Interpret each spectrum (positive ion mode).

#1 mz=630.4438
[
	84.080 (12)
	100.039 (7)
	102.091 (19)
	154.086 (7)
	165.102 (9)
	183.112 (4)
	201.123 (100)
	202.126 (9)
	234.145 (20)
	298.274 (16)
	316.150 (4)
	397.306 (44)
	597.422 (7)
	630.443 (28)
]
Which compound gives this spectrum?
C31H60N5O8+; most likely C31H59N5O8 as [M+H]+. No structure assigned. Likely class: Fatty Acyls. Retention 11.7 min.
Possible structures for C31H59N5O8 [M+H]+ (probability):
  CC(C)CCCCCCCCCC(=O)N(O)CCCCCNC(=O)CCC(=O)N(O)CCCCCNC(=O)CCC(=O)NO (in silico): 14%
  CCCCCCCCCCCCC(=O)N(O)CCCCCNC(=O)CCC(=O)N(O)CCCCCNC(=O)CCC(=O)NO (in silico): 7%
  none of these: 79%
Peaks:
  84.080 C5H10N+
  100.039 C4H6NO2+
  102.091 C5H12NO+
  154.086 C8H12NO2+
  183.112 C9H15N2O2+
  234.145 C9H20N3O4+
  298.274 C18H36NO2+
  316.150 C13H22N3O6+
  397.306 C22H41N2O4+
  630.443 precursor

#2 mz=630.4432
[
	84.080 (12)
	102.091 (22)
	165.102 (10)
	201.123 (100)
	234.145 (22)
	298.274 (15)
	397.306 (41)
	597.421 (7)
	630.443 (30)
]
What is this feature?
C31H60N5O8+; most likely C31H59N5O8 as [M+H]+. No structure assigned. Likely class: Fatty Acyls. Retention 11.8 min.
Possible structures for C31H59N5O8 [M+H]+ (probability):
  CC(C)CCCCCCCCCC(=O)N(O)CCCCCNC(=O)CCC(=O)N(O)CCCCCNC(=O)CCC(=O)NO (in silico): 14%
  CCCCCCCCCCCCC(=O)N(O)CCCCCNC(=O)CCC(=O)N(O)CCCCCNC(=O)CCC(=O)NO (in silico): 7%
  none of these: 79%
Peaks:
  84.080 C5H10N+
  102.091 C5H12NO+
  234.145 C9H20N3O4+
  298.274 C18H36NO2+
  397.306 C22H41N2O4+
  630.443 precursor

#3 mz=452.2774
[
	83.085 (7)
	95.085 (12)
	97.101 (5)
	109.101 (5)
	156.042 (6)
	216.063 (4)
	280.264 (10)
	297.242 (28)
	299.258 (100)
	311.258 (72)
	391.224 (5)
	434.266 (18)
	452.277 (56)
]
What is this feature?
LPE 16:1, C21H42NO7P, [M+H]+; lysophosphatidylethanolamine by its class-specific fragments. Retention 11.8 min.
Peaks:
  83.085 C6H11+
  95.085 C7H11+
  97.101 C7H13+
  109.101 C8H13+
  156.042 C3H11NO4P+
  216.063 C5H15NO6P+
  280.264 C18H34NO+
  297.242 C18H33O3+
  299.258 C18H35O3+
  311.258 C19H35O3+
  391.224 C19H36O6P+
  434.266 C21H41NO6P+
  452.277 precursor

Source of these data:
Species: Tenacibaculum
Mass spectrometer: impact II
Study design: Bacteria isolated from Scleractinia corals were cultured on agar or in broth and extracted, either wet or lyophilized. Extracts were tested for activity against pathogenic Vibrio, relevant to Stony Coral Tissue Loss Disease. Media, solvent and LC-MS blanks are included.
Run details: medium: agar; strain: Cn-5-1; extract: Wet
Project: Bacterial Isolates from Scleractinia Coral
